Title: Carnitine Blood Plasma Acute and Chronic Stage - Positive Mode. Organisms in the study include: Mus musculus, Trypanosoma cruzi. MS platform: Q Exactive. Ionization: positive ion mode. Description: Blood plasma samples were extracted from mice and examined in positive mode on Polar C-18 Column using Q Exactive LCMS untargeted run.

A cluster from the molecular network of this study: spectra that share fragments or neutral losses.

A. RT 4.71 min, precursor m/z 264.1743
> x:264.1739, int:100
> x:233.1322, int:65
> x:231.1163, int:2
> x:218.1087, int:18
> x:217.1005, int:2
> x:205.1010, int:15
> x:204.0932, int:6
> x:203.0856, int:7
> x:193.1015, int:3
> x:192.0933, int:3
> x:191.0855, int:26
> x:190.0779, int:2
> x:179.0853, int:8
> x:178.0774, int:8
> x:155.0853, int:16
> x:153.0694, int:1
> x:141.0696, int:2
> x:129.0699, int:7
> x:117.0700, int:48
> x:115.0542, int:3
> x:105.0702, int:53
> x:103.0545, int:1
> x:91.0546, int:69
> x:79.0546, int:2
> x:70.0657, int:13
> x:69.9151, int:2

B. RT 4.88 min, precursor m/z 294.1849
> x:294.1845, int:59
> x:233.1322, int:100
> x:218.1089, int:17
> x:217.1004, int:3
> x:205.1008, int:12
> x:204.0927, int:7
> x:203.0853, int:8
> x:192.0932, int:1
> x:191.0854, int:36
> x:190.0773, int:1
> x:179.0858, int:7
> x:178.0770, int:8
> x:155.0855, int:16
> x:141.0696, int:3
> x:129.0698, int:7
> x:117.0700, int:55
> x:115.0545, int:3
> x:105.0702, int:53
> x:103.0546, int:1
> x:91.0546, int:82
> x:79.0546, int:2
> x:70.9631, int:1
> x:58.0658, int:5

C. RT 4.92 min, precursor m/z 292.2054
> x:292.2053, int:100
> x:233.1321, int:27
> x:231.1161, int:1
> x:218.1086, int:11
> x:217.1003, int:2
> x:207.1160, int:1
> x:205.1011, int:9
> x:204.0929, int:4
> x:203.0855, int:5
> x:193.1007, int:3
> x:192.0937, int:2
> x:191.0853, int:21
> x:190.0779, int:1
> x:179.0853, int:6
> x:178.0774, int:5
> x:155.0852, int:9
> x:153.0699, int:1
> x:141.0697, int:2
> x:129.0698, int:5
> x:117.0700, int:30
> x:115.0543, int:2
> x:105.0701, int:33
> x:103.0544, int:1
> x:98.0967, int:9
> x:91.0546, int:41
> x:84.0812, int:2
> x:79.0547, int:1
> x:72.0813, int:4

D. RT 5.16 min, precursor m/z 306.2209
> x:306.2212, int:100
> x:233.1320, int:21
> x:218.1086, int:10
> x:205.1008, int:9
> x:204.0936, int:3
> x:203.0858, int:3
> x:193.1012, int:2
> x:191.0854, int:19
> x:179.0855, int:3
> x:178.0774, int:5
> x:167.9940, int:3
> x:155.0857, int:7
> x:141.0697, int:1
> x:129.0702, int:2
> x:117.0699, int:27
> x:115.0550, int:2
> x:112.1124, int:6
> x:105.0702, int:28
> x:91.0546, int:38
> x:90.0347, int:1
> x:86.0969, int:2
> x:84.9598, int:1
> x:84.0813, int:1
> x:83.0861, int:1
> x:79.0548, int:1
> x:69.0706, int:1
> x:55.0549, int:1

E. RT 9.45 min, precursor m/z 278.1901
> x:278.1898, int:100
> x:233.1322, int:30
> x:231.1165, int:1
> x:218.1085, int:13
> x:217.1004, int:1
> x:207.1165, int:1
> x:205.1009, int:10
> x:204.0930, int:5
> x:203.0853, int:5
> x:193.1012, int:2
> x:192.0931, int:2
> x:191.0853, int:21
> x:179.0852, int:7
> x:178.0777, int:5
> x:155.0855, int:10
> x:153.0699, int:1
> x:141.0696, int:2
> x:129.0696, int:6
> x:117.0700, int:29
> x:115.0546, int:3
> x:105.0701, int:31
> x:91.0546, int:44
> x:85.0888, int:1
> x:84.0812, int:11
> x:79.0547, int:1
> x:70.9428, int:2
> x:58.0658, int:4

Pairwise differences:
A to C: +28.0311, +C2H4
A to E: +14.0157, +CH2
A to B: +30.0106, +CH2O
A to D: +42.0466, +C3H6

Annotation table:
A: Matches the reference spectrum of Nortriptyline. Formula C19H21N, ion [M+H]+, structure CNCCC=C1c2ccccc2CCc2ccccc21.
C: Fragment formulas: 233.1321 C18H17+, 117.0700 C9H9+, 105.0701 C8H9+, 91.0546 C7H7+. Level 3: related to the [M+H]+ ion of Nortriptyline, CNCCC=C1c2ccccc2CCc2ccccc21, with +C2H4 (+28.0313 Da). (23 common, 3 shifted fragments) Ion C21H26N+, neutral C21H25N.
E: Peaks explained: 233.1322 C18H17+, 117.0700 C9H9+, 105.0701 C8H9+, 91.0546 C7H7+. Level 2: Amitriptyline | C20H23N | [M+H]+ | CN(C)CCC=C1c2ccccc2CCc2ccccc21
B: Composition C20H24NO+; not identified further.
D: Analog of Nortriptyline (CNCCC=C1c2ccccc2CCc2ccccc21); mass difference +42.0470, +C3H6. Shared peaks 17, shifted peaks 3. Formula C22H27N, [M+H]+.
